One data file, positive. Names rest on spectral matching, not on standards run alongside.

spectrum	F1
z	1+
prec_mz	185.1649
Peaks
> 81.0701   3 [C6H9+]
> 83.0495   2
> 84.0809   1
> 84.9599   35
> 94.0651   2 [C6H8N+]
> 102.9704   6
> 112.0758   45 [C6H10NO+]
> 114.9564   5
> 115.9639   3
> 116.9720   7
> 117.9798   12
> 120.9809   3
> 123.1169   34 [C9H15+]
> 125.9864   4
> 132.9669   3
> 133.9747   2
> 139.9877   1
> 143.9969   10
> 161.9699   3
> 162.0075   5
> 168.1384   13 [C10H18NO+]
> 185.1650   100 [C10H21N2O+ precursor]
END
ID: Ion formula C10H21N2O+; adduct and structure open. Retention time: 0.4 min.

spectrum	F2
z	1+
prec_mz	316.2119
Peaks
> 81.0701   6 [C6H9+]
> 84.0809   5 [C5H10N+]
> 102.0914   100 [C5H12NO+]
> 115.0390   5 [C5H7O3+]
> 123.1168   22 [C9H15+]
> 128.1069   3
> 149.0598   3
> 150.0631   3
> 316.2119   59 [C16H30NO5+ precursor]
END
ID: C16H30NO5+; most likely C16H29NO5 as [M+H]+. No structure assigned. Retention time: 2.1 min.
Candidates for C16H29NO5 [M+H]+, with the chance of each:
COC(=O)CCC(=O)OCCN1C(C)(C)CC(O)CC1(C)C 0.11
CC1(C)CC(OC(=O)CCCC(=O)O)CC(C)(C)N1CCO (in silico) 0.03
COC(=O)CCC(=O)OC1CC(C)(C)N(CCO)C(C)(C)C1 (in silico) 0.03
not listed 0.83

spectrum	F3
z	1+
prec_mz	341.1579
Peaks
> 80.9487   3
> 146.9324   3
> 181.0833   24 [C8H14NaO3+]
> 183.0634   5 [C7H12NaO4+]
> 341.1575   100 [C15H26NaO7+ precursor]
END
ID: Ion formula C15H26NaO7+; adduct and structure open. Retention time: 2.3 min.
Candidates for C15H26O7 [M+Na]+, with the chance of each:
COC1OC(C)C(O)C2OC3(CCCCC3(OC)OC)OC12 0.07
CC(=O)CCOCCC(=O)CC1OC(CO)C(O)C(O)C1C 0.04
not listed 0.89

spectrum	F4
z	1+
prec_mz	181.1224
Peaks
> 79.0546   2
> 81.0338   2
> 81.0703   3
> 83.0493   39 [C5H7O+]
> 93.0699   3
> 95.0494   11 [C6H7O+]
> 97.0649   18 [C6H9O+]
> 97.9914   2
> 105.0698   2
> 107.0855   5 [C8H11+]
> 111.9684   11
> 121.1012   9 [C9H13+]
> 123.0419   2
> 123.0802   5 [C8H11O+]
> 125.0598   100 [C7H9O2+]
> 129.9792   7
> 135.1170   4
> 140.0685   14
> 145.1012   10 [C11H13+]
> 157.9743   2
> 163.1119   96 [C11H15O+]
> 164.0709   4
> 181.1224   43 [C11H17O2+ precursor]
END
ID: Ion formula C11H17O2+; adduct and structure open. Retention time: 2.5 min.

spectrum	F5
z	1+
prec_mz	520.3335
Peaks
> 87.0441   8 [C4H7O2+]
> 89.0599   100 [C4H9O2+ (*CCOCCO)]
> 131.0704   4 [C6H11O3+]
> 133.0860   71 [C6H13O3+ (*CCOCCOCCO)]
> 175.0974   4 [C8H15O4+]
> 177.1124   21 [C8H17O4+ (*CCOCCOCCOCCO)]
> 221.1389   5 [C10H21O5+ (*CCOCCOCCOCCOCCO)]
> 459.2833   2
> 471.1317   2
> 503.3077   16 [C22H47O12+]
> 520.3363   3 [C22H50NO12+ precursor]
END
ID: Putatively undecaethylene glycol (C22H46O12, [M+NH4]+): OCCOCCOCCOCCOCCOCCOCCOCCOCCOCCOCCO. Retention time: 2.6 min.

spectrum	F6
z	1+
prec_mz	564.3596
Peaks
> 81.9874   3
> 87.0442   11 [C4H7O2+]
> 89.0598   100 [C4H9O2+ (*CCOCCO)]
> 98.9489   3
> 131.0703   6 [C6H11O3+]
> 133.0860   70 [C6H13O3+ (*CCOCCOCCO)]
> 177.1125   24 [C8H17O4+ (*CCOCCOCCOCCO)]
> 394.2818   3
> 547.3325   8 [C24H51O13+]
END
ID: Neutral formula C24H50O13 ([M+NH4]+); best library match dodecaethylene glycol, SMILES OCCOCCOCCOCCOCCOCCOCCOCCOCCOCCOCCOCCO. Regioisomers cannot be ruled out by MS2. Retention time: 2.6 min.

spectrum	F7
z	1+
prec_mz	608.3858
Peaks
> 87.0442   9 [C4H7O2+]
> 89.0598   100 [C4H9O2+]
> 133.0861   62 [C6H13O3+]
> 175.0973   4
> 177.1126   24 [C8H17O4+]
> 202.7902   3
> 221.1375   4
> 236.8222   4
> 249.1667   4
> 371.8163   4
> 591.3565   8
END
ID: C26H54O14, [M+NH4]+: HO-PEG13-OH or an isomer (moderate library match). OCCOCCOCCOCCOCCOCCOCCOCCOCCOCCOCCOCCOCCO. Retention time: 2.7 min.

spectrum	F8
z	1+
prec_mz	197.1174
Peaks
> 91.0543   3 [C7H7+]
> 93.0700   9 [C7H9+]
> 95.0491   2 [C6H7O+]
> 105.0700   6 [C8H9+]
> 107.0856   31 [C8H11+]
> 109.0650   2 [C7H9O+]
> 109.1013   3 [C8H13+]
> 119.0856   3 [C9H11+]
> 121.0649   4 [C8H9O+]
> 133.1013   29 [C10H13+]
> 135.1169   55 [C10H15+]
> 137.0599   2 [C8H9O2+]
> 137.0962   4 [C9H13O+]
> 151.1122   4 [C10H15O+]
> 161.0963   27 [C11H13O+]
> 179.1068   96 [C11H15O2+]
> 197.1173   100 [C11H17O3+ precursor]
END
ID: [M+H]+, C11H16O3, CC1(C)CC(O)CC2(C)OC(=O)C=C12, Loliolide [level 2]. Retention time: 2.7 min.

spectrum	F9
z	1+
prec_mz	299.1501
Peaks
> 81.0337   4
> 83.0494   24 [C5H7O+]
> 85.0286   22 [C4H5O2+]
> 87.0442   7 [C4H7O2+]
> 91.0544   3
> 99.0442   6 [C5H7O2+]
> 103.0391   7 [C4H7O3+]
> 105.0700   3
> 107.0857   54 [C8H11+]
> 109.0645   2
> 111.0442   25 [C6H7O2+]
> 119.0855   5 [C9H11+]
> 129.0547   43 [C6H9O3+]
> 133.0648   5 [C9H9O+]
> 135.0805   100 [C9H11O+]
> 147.0654   21 [C6H11O4+]
> 154.0864   10
> 165.0760   13 [C6H13O5+]
END
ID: C15H23O6+; most likely C15H22O6 as [M+H]+. No structure assigned. Retention time: 2.9 min.
Candidates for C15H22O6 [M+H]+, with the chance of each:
Cc1ccc(C2OCC(O)C(C(O)C(O)CO)O2)cc1C 0.17
Cc1ccc(C2OC(CO)C(O)C(C(O)CO)O2)cc1C 0.08
Cc1ccc(C2OCC(O)C(C(O)C(O)CO)O2)c(C)c1 0.06
not listed 0.69

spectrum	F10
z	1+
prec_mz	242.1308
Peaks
> 151.0311   2
> 168.0576   100 [C9H11ClN+]
> 186.0681   20 [C9H13ClNO+ (*NC(C)C(O)c1cccc(Cl)c1)]
> 242.1307   16 [C13H21ClNO+ precursor]
END
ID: threo-Dihydrobupropion, C13H20ClNO, [M+H]+, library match (level 2). SMILES CC(NC(C)(C)C)C(O)c1cccc(Cl)c1 Regioisomers cannot be ruled out by MS2. Retention time: 3.0 min.

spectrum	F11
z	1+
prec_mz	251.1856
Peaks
> 89.0598   100 [C4H9O2+]
> 90.9473   6
> 99.0440   8
> 101.0963   8 [C6H13O+]
> 105.0698   7
> 107.0854   7
> 133.0860   24 [C6H13O3+]
> 145.1233   9 [C8H17O2+]
> 149.0599   7
> 177.1128   8 [C8H17O4+]
> 195.0652   16
> 195.1234   10 [C8H19O5+]
> 233.1172   11
> 251.1851   13 [C12H27O5+ precursor]
END
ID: Formula C12H26O5, ion [M+H]+. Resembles Tetraethyleneglycol monobutyl ether (CCCCOCCOCCOCCOCCO) but not peak for peak; possibly an isomer. Retention time: 3.0 min.

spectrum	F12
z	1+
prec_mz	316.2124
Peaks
> 95.0494   6 [C6H7O+]
> 95.0856   100 [C7H11+]
> 97.0652   5 [C6H9O+]
> 107.0491   19 [C7H7O+]
> 121.0648   15 [C8H9O+]
> 123.0804   32 [C8H11O+]
> 125.0605   8 [C7H9O2+]
> 131.0491   10 [C9H7O+]
> 145.0647   6 [C10H9O+]
> 149.0598   41 [C9H9O2+]
> 150.0631   13
> 151.1132   5
> 152.1075   9 [C9H14NO+]
> 159.1019   14 [C8H15O3+]
> 161.1321   5 [C12H17+]
> 163.0728   25
> 163.1122   6 [C11H15O+]
> 164.0778   25
> 167.0712   6 [C9H11O3+]
> 175.1479   6 [C13H19+]
> 185.0814   25 [C9H13O4+]
> 185.1328   7 [C14H17+]
> 203.1433   12 [C14H19O+]
> 217.1582   6 [C15H21O+]
> 221.1544   14 [C14H21O2+]
> 227.1447   5
> 232.9284   11
> 235.2153   6
> 239.1646   18 [C14H23O3+]
> 245.1526   26
> 263.1649   38 [C16H23O3+]
> 281.1750   64 [C16H25O4+]
> 299.1863   24 [C16H27O5+]
END
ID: C16H30NO5+; most likely C16H26O5 as [M+NH4]+. No structure assigned. Retention time: 3.0 min.
Candidates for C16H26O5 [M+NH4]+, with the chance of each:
13,14-dihydro-15-keto-tetranor Prostaglandin D2, CCCCCC(=O)CCC1C(=O)CC(O)C1CCC(=O)O 0.16
not listed 0.84

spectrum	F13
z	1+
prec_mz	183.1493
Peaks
> 83.0494   9 [C5H7O+]
> 84.0810   2
> 85.0649   10 [C5H9O+]
> 100.0758   88 [C5H10NO+]
> 113.9638   22
> 131.9744   8
> 141.9586   4
> 156.1385   100 [C9H18NO+]
> 159.9693   5
> 183.1492   13 [C10H19N2O+ precursor]
END
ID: C10H19N2O+; most likely C10H18N2O as [M+H]+. No structure assigned. Retention time: 3.0 min.

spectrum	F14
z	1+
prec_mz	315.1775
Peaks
> 105.0334   2
> 149.0599   15
> 163.0728   100 [C6H7N6+]
> 177.0885   26
> 207.0990   8
> 209.1148   9 [C8H13N6O+]
> 239.1253   13 [C9H15N6O2+]
END
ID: Ion formula C12H23N6O4+; adduct and structure open. This ion alone may not settle the call. Retention time: 3.1 min.

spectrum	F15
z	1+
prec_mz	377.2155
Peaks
> 163.0728   39 [C6H7N6+]
> 177.0885   100 [C7H9N6+]
> 207.0991   85 [C8H11N6O+]
> 239.1254   11
> 253.1413   5
> 269.1361   18
> 283.1517   22 [C11H19N6O3+]
> 301.1617   3 [C11H21N6O4+]
END
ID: [M+H]+ of C14H28N6O6; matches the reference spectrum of COCN(CO)c1nc(N(COC)COC)nc(N(COC)COC)n1. Retention time: 3.1 min.

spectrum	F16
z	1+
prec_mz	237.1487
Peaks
> 81.0702   2 [C6H9+]
> 83.0494   1 [C5H7O+]
> 85.0287   2 [C4H5O2+]
> 91.0543   1 [C7H7+]
> 93.0699   2 [C7H9+]
> 95.0861   1 [C7H11+]
> 97.0648   1
> 99.0443   3 [C5H7O2+]
> 105.0698   1 [C8H9+]
> 107.0856   2 [C8H11+]
> 109.0647   4 [C7H9O+]
> 111.0807   1
> 119.0856   2 [C9H11+]
> 121.0649   4 [C8H9O+]
> 121.1011   1 [C9H13+]
> 123.0804   1 [C8H11O+]
> 131.0855   3 [C10H11+]
> 133.1011   2 [C10H13+]
> 135.0803   4 [C9H11O+]
> 135.1167   2 [C10H15+]
> 137.0600   4 [C8H9O2+]
> 139.0753   2 [C8H11O2+]
> 144.0933   2
> 149.1326   1 [C11H17+]
> 151.0756   2 [C9H11O2+]
> 153.0910   1 [C9H13O2+]
> 159.1170   24 [C12H15+]
> 161.0959   1 [C11H13O+]
> 163.0754   6 [C10H11O2+]
> 173.1328   2 [C13H17+]
> 177.1274   7 [C12H17O+]
> 181.0861   15 [C10H13O3+]
> 191.1434   1 [C13H19O+]
> 201.1265   1
> 219.1380   7 [C14H19O2+]
> 237.1488   100 [C14H21O3+ precursor]
END
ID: Ion formula C14H21O3+; adduct and structure open. Retention time: 3.4 min.

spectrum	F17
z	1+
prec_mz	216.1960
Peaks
> 81.0701   30 [C6H9+]
> 83.0495   4
> 83.0857   51 [C6H11+]
> 85.0651   7 [C5H9O+]
> 85.1012   6 [C6H13+]
> 86.0601   5 [C4H8NO+]
> 88.0635   3
> 93.0699   14 [C7H9+]
> 95.0857   26 [C7H11+]
> 97.0649   21 [C6H9O+]
> 97.1013   46 [C7H13+]
> 99.0806   4 [C6H11O+]
> 100.0756   7 [C5H10NO+]
> 101.0599   5 [C5H9O2+]
> 107.0856   29 [C8H11+]
> 109.1013   10 [C8H13+]
> 111.0804   18 [C7H11O+]
> 111.1169   5 [C8H15+]
> 114.0914   8 [C6H12NO+]
> 115.0758   4
> 121.1015   32 [C9H13+]
> 123.1166   9 [C9H15+]
> 125.0964   14
> 133.1014   3
> 134.0122   4
> 135.1172   9 [C10H15+]
> 139.1119   9 [C9H15O+]
> 139.1483   4
> 151.9382   4
> 157.0263   7
> 163.1483   100 [C12H19+]
> 166.8004   3
> 181.1589   52 [C12H21O+]
> 198.1857   24 [C12H24NO+]
> 199.1697   5 [C12H23O2+]
> 216.1969   10 [C12H26NO2+ precursor]
END
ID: Ion formula C12H26NO2+; adduct and structure open. Retention time: 3.4 min.

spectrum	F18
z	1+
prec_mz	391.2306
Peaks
> 149.0234   5
> 177.0885   100 [C7H9N6+]
> 207.0990   65 [C8H11N6O+]
> 253.1408   4
> 283.1516   25
> 301.1623   3 [C11H21N6O4+]
END
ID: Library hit: Hexa(methoxymethyl)melamine; C15H30N6O6; [M+H]+; COCN(COC)c1nc(N(COC)COC)nc(N(COC)COC)n1. Stereochemistry is not determined. Retention time: 3.5 min.

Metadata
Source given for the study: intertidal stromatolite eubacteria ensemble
Instrument: Q Exactive
Preparation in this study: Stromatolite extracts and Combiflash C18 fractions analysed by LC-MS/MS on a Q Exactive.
This injection: setting: intertidal pool
Title: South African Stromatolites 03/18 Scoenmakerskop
